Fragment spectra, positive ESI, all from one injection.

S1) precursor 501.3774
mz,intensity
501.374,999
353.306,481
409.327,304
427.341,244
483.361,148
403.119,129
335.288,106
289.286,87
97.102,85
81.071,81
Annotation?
The ion is C28H53O7+. Another ion of the same compound would help confirm this. Confidence 0.95. Retention time: 486 s.
Peaks: 501.374 = C28H53O7+ precursor; 427.341 = C25H47O5+ (C3H6O2 lost); 409.327 = C25H45O4+ (C3H8O3 lost); 353.306 = C22H41O3+; 97.102 = C7H13+; 81.071 = C6H9+

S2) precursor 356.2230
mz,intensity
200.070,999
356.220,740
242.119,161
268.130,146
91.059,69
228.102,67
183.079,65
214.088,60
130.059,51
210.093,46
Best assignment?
The ion is C22H30NO3+. Confidence 1.00. Retention time: 457 s.
Peaks: 356.220 = C22H30NO3+ precursor; 242.119 = C15H16NO2+; 228.102 = C14H14NO2+; 214.088 = C13H12NO2+; 210.093 = C14H12NO+; 200.070 = C12H10NO2+; 183.079 = C13H11O+

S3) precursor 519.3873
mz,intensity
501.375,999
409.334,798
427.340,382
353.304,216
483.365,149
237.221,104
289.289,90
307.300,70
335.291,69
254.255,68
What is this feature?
Likely formula C28H54O8 ([M+H]+, ion C28H55O8+). Class: Glycerolipids. Confidence 0.96. Retention time: 486 s.
Peaks: 501.375 = C28H53O7+ (H2O lost); 483.365 = C28H51O6+ (2 H2O lost); 427.340 = C25H47O5+ (C3H8O3 lost); 409.334 = C25H45O4+; 353.304 = C22H41O3+; 307.300 = C21H39O+; 237.221 = C16H29O+
Chance of each structure for C28H54O8 [M+H]+: O=C(CCCCCCCCCCCCCCCCCCCCC(=O)OCC(O)CO)OCC(O)CO (in silico) 10%; CC(C)CCCCCCCCCCCCCCCC(CC(=O)OCC(O)CO)C(=O)OCC(O)CO 3%; none of these 87%

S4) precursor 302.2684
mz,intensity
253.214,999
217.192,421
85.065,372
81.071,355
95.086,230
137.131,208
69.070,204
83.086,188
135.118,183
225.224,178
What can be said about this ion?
Likely formula C17H32O3 ([M+NH4]+, ion C17H36NO3+). Confidence 0.95. Retention time: 465 s.
Peaks: 253.214 = C16H29O2+ (CH7NO lost); 135.118 = C10H15+; 95.086 = C7H11+; 85.065 = C5H9O+; 83.086 = C6H11+; 81.071 = C6H9+; 69.070 = C5H9+
Chance of each structure for C17H32O3 [M+NH4]+: methyl 12-oxohexadecanoate, CCCCC(=O)CCCCCCCCCCC(=O)OC 27%; none of these 73%

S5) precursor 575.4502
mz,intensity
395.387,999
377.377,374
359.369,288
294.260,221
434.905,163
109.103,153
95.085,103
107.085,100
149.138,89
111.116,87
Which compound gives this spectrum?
Likely formula C32H62O8 ([M+H]+, ion C32H63O8+). Confidence 0.93. Retention time: 527 s.
Peaks: 395.387 = C26H51O2+; 377.377 = C26H49O+; 111.116 = C8H15+; 107.085 = C8H11+; 95.085 = C7H11+
Chance of each structure for C32H62O8 [M+H]+: 1-(O-Glucopyranosyl)-3-keto-25R-hexacosanol, CC(O)CCCCCCCCCCCCCCCCCCCCCC(=O)CCOC1OC(CO)C(O)C(O)C1O 32%; none of these 68%

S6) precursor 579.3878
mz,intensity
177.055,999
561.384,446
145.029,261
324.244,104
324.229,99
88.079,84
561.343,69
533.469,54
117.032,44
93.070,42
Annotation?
Likely formula C33H54O8 ([M+H]+, ion C33H55O8+). Confidence 0.95. Retention time: 523 s.
Peaks: 177.055 = C10H9O3+; 145.029 = C9H5O2+; 117.032 = C8H5O+; 93.070 = C7H9+
Chance of each structure for C33H54O8 [M+H]+: COc1cc(C=CC(=O)OCCCCCCCCCCCCCCCCCCCC(=O)OCC(O)CO)ccc1O (in silico) 20%; none of these 80%

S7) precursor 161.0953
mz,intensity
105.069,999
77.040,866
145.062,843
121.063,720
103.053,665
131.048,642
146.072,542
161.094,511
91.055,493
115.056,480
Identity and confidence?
The ion is C11H13O+. Confidence 1.00. Retention time: 407 s.
Peaks: 161.094 = C11H13O+ precursor; 131.048 = C9H7O+ (C2H6 lost); 121.063 = C8H9O+ (C3H4 lost); 105.069 = C8H9+ (C3H4O lost); 103.053 = C8H7+ (C3H6O lost); 91.055 = C7H7+ (C4H6O lost); 77.040 = C6H5+ (C5H8O lost)

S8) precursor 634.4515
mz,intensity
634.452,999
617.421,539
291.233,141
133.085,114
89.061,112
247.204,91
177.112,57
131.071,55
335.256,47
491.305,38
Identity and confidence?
C33H60O10, [M+NH4]+: Nonoxynol-9 or an isomer (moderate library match). C(COCCOCCOCCOc1ccc(CCCCCCCCC)cc1)OCCOCCOCCOCCOCCO. Retention time: 454 s.
Peaks: 634.452 = C33H64NO10+ precursor; 617.421 = C33H61O10+ (NH3 lost); 335.256 = C21H35O3+; 291.233 = C19H31O2+; 247.204 = C17H27O+; 177.112 = C8H17O4+; 133.085 = C6H13O3+; 131.071 = C6H11O3+; 89.061 = C4H9O2+

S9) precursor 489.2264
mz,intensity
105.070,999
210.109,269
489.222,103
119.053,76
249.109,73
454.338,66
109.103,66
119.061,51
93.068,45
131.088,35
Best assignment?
The ion is C30H33O6+. Another ion of the same compound would help confirm this. Confidence 0.93. Retention time: 449 s.
Peaks: 489.222 = C30H33O6+ precursor; 105.070 = C8H9+

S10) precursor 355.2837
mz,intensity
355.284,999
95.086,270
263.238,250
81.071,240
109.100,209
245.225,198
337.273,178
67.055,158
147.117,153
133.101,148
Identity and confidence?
The ion is C21H39O4+. Confidence 1.00. Retention time: 506 s.
Peaks: 355.284 = C21H39O4+ precursor; 337.273 = C21H37O3+ (H2O lost); 263.238 = C18H31O+ (C3H8O3 lost); 245.225 = C18H29+; 147.117 = C11H15+; 133.101 = C10H13+; 109.100 = C8H13+; 95.086 = C7H11+; 81.071 = C6H9+; 67.055 = C5H7+

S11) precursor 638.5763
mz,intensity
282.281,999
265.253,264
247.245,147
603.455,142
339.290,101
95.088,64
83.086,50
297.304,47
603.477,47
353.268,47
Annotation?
The ion is C39H76NO5+. Confidence 0.99. Retention time: 536 s.
Peaks: 353.268 = C21H37O4+; 339.290 = C21H39O3+; 282.281 = C18H36NO+; 265.253 = C18H33O+; 83.086 = C6H11+

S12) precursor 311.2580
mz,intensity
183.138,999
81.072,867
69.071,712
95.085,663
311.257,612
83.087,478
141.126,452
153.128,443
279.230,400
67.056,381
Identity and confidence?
The ion is C19H35O3+. Confidence 1.00. Retention time: 494 s.
Peaks: 311.257 = C19H35O3+ precursor; 279.230 = C18H31O2+ (CH4O lost); 183.138 = C11H19O2+; 153.128 = C10H17O+; 141.126 = C9H17O+; 95.085 = C7H11+; 83.087 = C6H11+

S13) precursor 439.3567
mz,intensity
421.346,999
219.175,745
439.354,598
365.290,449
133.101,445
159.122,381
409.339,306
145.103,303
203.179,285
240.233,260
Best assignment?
The ion is C30H47O2+. Confidence 0.98. Retention time: 463 s.
Peaks: 439.354 = C30H47O2+ precursor; 421.346 = C30H45O+ (H2O lost); 219.175 = C15H23O+; 203.179 = C15H23+; 133.101 = C10H13+

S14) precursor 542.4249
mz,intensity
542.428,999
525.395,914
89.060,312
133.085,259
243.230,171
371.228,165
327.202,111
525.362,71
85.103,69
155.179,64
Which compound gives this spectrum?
Likely formula C27H56O9 ([M+NH4]+, ion C27H60NO9+). Confidence 0.95. Retention time: 455 s.
Peaks: 542.428 = C27H60NO9+ precursor; 525.395 = C27H57O9+ (NH3 lost); 371.228 = C16H35O9+; 327.202 = C14H31O8+; 243.230 = C15H31O2+; 155.179 = C11H23+; 133.085 = C6H13O3+; 89.060 = C4H9O2+
Chance of each structure for C27H56O9 [M+NH4]+: CCCCCCCCCCCOCCOCCOCCOCCOCCOCCOCCOCCO 50%; none of these 50%

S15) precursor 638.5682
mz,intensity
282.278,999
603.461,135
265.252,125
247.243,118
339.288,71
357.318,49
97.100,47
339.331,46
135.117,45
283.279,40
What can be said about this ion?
The ion is C39H76NO5+. Confidence 0.99. Retention time: 537 s.
Peaks: 339.288 = C21H39O3+; 282.278 = C18H36NO+; 265.252 = C18H33O+; 247.243 = C18H31+; 135.117 = C10H15+; 97.100 = C7H13+

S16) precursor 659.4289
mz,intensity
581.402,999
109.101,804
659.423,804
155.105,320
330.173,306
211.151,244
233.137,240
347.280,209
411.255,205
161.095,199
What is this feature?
The ion is C42H59O6+. Confidence 0.92. Retention time: 480 s.
Peaks: 659.423 = C42H59O6+ precursor; 581.402 = C40H53O3+ (C2H6O3 lost); 411.255 = C26H35O4+; 347.280 = C19H39O5+; 233.137 = C11H21O5+; 161.095 = C11H13O+; 155.105 = C9H15O2+; 109.101 = C8H13+
Chance of each structure for C42H58O6 [M+H]+: Fucoxanthin, CC(=O)OC1CC(C)(C)C(=C=CC(C)=CC=CC(C)=CC=CC=C(C)C=CC=C(C)C(=O)CC23OC2(C)CC(O)CC3(C)C)C(C)(O)C1 35%; CC(=O)OC1CC(C)(C)C(=C=CC(C)=CC=CC(C)=CC=CC=C(C)C=CC=C(C)C(=O)C=C2C(C)(C)CC(O)CC2(C)O)C(C)(O)C1 4%; CC(=O)OC1CC(O)C(=C=C(C)C(C)=CC=CC(C)=CC=CC=C(C)C=CC=C(C)C(=O)CC23OC2(C)CC(O)CC3(C)C)C(C)(C)C1 3%; none of these 58%

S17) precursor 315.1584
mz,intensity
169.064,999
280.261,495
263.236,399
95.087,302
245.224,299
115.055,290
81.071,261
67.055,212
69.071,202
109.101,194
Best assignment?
The ion is C19H23O4+. Confidence 0.99. Retention time: 428 s.
Peaks: 169.064 = C12H9O+; 115.055 = C9H7+; 109.101 = C8H13+; 95.087 = C7H11+; 81.071 = C6H9+; 69.071 = C5H9+; 67.055 = C5H7+

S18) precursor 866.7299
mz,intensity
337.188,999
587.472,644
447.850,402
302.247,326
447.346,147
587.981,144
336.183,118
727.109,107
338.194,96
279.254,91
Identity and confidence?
Unknown. Retention time: 504 s.

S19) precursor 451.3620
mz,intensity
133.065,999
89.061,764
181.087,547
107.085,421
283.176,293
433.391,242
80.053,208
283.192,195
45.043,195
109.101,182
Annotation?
The ion is C24H51O7+. Another ion of the same compound would help confirm this. Confidence 0.97. Retention time: 475 s.
Peaks: 283.176 = C12H27O7+; 181.087 = C10H13O3+; 133.065 = C9H9O+; 109.101 = C8H13+; 107.085 = C8H11+

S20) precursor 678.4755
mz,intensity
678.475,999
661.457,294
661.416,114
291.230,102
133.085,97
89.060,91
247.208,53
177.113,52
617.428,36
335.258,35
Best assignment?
Likely formula C35H64O11 ([M+NH4]+, ion C35H68NO11+). Confidence 0.95. Retention time: 453 s.
Peaks: 678.475 = C35H68NO11+ precursor; 661.457 = C35H65O11+ (NH3 lost); 617.428 = C33H61O10+ (C2H7NO lost); 335.258 = C21H35O3+; 291.230 = C19H31O2+; 247.208 = C17H27O+; 177.113 = C8H17O4+; 133.085 = C6H13O3+; 89.060 = C4H9O2+
Chance of each structure for C35H64O11 [M+NH4]+: CCCCCCCCCc1ccc(OCCOCCOCCOCCOCCOCCOCCOCCOCCOCCO)cc1 49%; CCCCCCCCCc1ccccc1OCCOCCOCCOCCOCCOCCOCCOCCOCCOCCO 9%; CCC(C)CCC(CC)c1ccc(OCCOCCOCCOCCOCCOCCOCCOCCOCCOCCO)cc1 4%; CC(C)C(C)CC(C)(C)c1ccc(OCCOCCOCCOCCOCCOCCOCCOCCOCCOCCO)cc1 4%; none of these 34%

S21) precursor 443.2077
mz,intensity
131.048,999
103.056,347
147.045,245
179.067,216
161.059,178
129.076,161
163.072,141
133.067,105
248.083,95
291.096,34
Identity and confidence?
The ion is C25H31O7+. Confidence 0.96. Retention time: 400 s.
Peaks: 161.059 = C10H9O2+; 147.045 = C9H7O2+; 131.048 = C9H7O+

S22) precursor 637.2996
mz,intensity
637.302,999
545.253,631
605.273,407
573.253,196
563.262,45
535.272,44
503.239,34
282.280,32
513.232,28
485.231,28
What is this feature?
Likely formula C37H40N4O6 ([M+H]+, ion C37H41N4O6+). Confidence 0.98. Retention time: 524 s.
Peaks: 637.302 = C37H41N4O6+ precursor; 605.273 = C36H37N4O5+ (CH4O lost); 573.253 = C35H33N4O4+ (C2H8O2 lost); 563.262 = C34H35N4O4+ (C3H6O2 lost); 545.253 = C34H33N4O3+ (C3H8O3 lost); 535.272 = C33H35N4O3+
Chance of each structure for C37H40N4O6 [M+H]+: C=Cc1c(C)c2cc3nc(c(CC(=O)OC)c4nc(cc5[nH]c(cc1[nH]2)c(C)c5CC)C(C)=C4C(=O)OC)C(=CCC(=O)OC)C3C 26%; C=Cc1c(C)c2cc3nc(c(CCC(=O)OC)c4nc(cc5[nH]c(cc1[nH]2)c(C)c5CC)C(C)=C4C(=O)OC)C(CCC(=O)O)=C3C 3%; none of these 71%

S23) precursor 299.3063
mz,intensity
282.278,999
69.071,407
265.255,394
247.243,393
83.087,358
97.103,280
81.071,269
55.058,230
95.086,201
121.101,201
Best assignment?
Likely formula C18H38N2O ([M+H]+, ion C18H39N2O+). Confidence 0.91. Retention time: 534 s.
Peaks: 282.278 = C18H36NO+ (NH3 lost); 121.101 = C9H13+; 97.103 = C7H13+; 95.086 = C7H11+; 83.087 = C6H11+; 81.071 = C6H9+; 69.071 = C5H9+

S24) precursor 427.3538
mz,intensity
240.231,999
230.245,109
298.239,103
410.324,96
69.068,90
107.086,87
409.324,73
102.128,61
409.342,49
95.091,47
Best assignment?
Best ion formula, uncertain: C24H47N2O4+. Confidence 0.78. Retention time: 464 s.
Peaks: 410.324 = C24H44NO4+ (NH3 lost); 409.342 = C24H45N2O3+ (H2O lost); 298.239 = C17H32NO3+; 240.231 = C15H30NO+; 107.086 = C8H11+; 102.128 = C6H16N+

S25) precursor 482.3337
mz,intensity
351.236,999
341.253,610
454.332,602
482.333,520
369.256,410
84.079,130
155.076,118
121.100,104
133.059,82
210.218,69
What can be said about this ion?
No annotation. Retention time: 389 s.

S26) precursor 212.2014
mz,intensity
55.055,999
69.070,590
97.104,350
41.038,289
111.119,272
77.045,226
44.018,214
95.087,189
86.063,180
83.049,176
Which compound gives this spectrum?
The ion is C13H26NO+. Confidence 0.99. Retention time: 421 s.
Peaks: 83.049 = C5H7O+; 69.070 = C5H9+; 55.055 = C4H7+; 41.038 = C3H5+

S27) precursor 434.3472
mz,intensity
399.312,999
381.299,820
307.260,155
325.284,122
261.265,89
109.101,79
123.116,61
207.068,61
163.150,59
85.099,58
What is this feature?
Likely formula C23H44O6 ([M+NH4]+, ion C23H48NO6+). Confidence 0.96. Retention time: 473 s.
Peaks: 399.312 = C23H43O5+ (H2O + NH3 lost); 381.299 = C23H41O4+ (2 H2O + NH3 lost); 307.260 = C20H35O2+; 123.116 = C9H15+; 109.101 = C8H13+

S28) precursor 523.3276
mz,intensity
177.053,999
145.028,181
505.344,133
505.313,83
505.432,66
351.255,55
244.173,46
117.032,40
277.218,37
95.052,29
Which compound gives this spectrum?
The ion is C29H47O8+. Confidence 0.97. Retention time: 457 s.
Peaks: 505.313 = C29H45O7+ (H2O lost); 351.255 = C21H35O4+; 177.053 = C10H9O3+; 145.028 = C9H5O2+
Chance of each structure for C29H46O8 [M+H]+: COc1cc(C=CC(=O)OCCCCCCCCCCCCCCCC(=O)OC(CO)CO)ccc1O 15%; COc1cc(C=CC(=O)OCCCCCCCCCCCCCCCC(=O)OCC(O)CO)ccc1O (in silico) 6%; none of these 79%

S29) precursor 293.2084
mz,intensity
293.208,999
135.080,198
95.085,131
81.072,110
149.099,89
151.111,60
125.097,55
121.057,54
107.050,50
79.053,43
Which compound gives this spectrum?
The ion is C16H30NaO3+. Another ion of the same compound would help confirm this. Confidence 0.92. Retention time: 434 s.
Peaks: 293.208 = C16H30NaO3+ precursor; 151.111 = C10H15O+; 135.080 = C9H11O+; 125.097 = C8H13O+; 107.050 = C7H7O+; 95.085 = C7H11+

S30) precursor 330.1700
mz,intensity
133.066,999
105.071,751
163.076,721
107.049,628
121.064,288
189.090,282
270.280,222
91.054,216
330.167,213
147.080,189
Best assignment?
The ion is C19H24NO4+. Confidence 1.00. Retention time: 543 s.
Peaks: 330.167 = C19H24NO4+ precursor; 189.090 = C12H13O2+; 163.076 = C10H11O2+; 147.080 = C10H11O+; 133.066 = C9H9O+; 121.064 = C8H9O+; 107.049 = C7H7O+; 105.071 = C8H9+; 91.054 = C7H7+

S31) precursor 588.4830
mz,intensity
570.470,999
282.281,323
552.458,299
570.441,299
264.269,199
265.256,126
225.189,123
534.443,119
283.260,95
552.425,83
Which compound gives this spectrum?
Likely formula C33H65NO7 ([M+H]+, ion C33H66NO7+). Confidence 0.91. Retention time: 539 s.
Peaks: 570.470 = C33H64NO6+ (H2O lost); 552.458 = C33H62NO5+ (2 H2O lost); 282.281 = C18H36NO+; 264.269 = C18H34N+

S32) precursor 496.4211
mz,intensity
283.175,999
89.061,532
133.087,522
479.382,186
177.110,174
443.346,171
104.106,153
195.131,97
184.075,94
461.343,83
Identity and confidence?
The ion is C26H58NO7+. Confidence 0.92. Retention time: 519 s.
Peaks: 283.175 = C12H27O7+

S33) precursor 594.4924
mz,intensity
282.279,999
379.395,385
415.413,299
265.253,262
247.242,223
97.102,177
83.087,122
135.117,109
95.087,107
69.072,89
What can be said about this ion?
The ion is C32H68NO8+. Confidence 0.98. Retention time: 531 s.
Peaks: 415.413 = C26H55O3+; 282.279 = C18H36NO+; 265.253 = C18H33O+; 247.242 = C18H31+; 135.117 = C10H15+; 97.102 = C7H13+; 95.087 = C7H11+

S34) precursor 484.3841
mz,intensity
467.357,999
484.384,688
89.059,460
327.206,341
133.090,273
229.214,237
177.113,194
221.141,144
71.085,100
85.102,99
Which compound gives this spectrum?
The ion is C24H54NO8+. Confidence 1.00. Retention time: 431 s.
Peaks: 484.384 = C24H54NO8+ precursor; 467.357 = C24H51O8+ (NH3 lost); 177.113 = C8H17O4+; 89.059 = C4H9O2+; 85.102 = C6H13+; 71.085 = C5H11+

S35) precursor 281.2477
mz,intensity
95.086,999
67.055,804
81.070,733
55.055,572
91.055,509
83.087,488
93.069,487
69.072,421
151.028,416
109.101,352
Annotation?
The ion is C18H33O2+. Confidence 1.00. Retention time: 441 s.
Peaks: 109.101 = C8H13+; 95.086 = C7H11+; 93.069 = C7H9+; 91.055 = C7H7+; 83.087 = C6H11+; 81.070 = C6H9+; 67.055 = C5H7+; 55.055 = C4H7+

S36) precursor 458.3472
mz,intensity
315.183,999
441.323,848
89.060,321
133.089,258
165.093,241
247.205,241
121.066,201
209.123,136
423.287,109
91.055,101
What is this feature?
The ion is C25H48NO6+. Class: Benzene and substituted derivatives. Confidence 1.00. Retention time: 462 s.
Peaks: 441.323 = C25H45O6+ (NH3 lost); 315.183 = C16H27O6+; 247.205 = C17H27O+; 121.066 = C8H9O+; 91.055 = C7H7+

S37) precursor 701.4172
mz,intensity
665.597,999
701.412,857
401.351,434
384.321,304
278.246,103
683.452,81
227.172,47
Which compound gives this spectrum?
Not annotated. Retention time: 400 s.

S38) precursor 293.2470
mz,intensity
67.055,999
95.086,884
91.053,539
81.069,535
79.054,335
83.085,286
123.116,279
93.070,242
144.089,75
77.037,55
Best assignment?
The ion is C19H33O2+. Class: Fatty Acyls. Confidence 1.00. Retention time: 453 s.
Peaks: 123.116 = C9H15+; 95.086 = C7H11+; 93.070 = C7H9+; 91.053 = C7H7+; 83.085 = C6H11+; 81.069 = C6H9+; 79.054 = C6H7+; 67.055 = C5H7+

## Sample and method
Source given for the study: unidentified soil organisms
Instrument: TripleTOF 5600
Study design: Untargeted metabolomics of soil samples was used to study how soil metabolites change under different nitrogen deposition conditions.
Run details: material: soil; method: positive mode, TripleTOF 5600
Data set: Nitrogen deposition soil samples
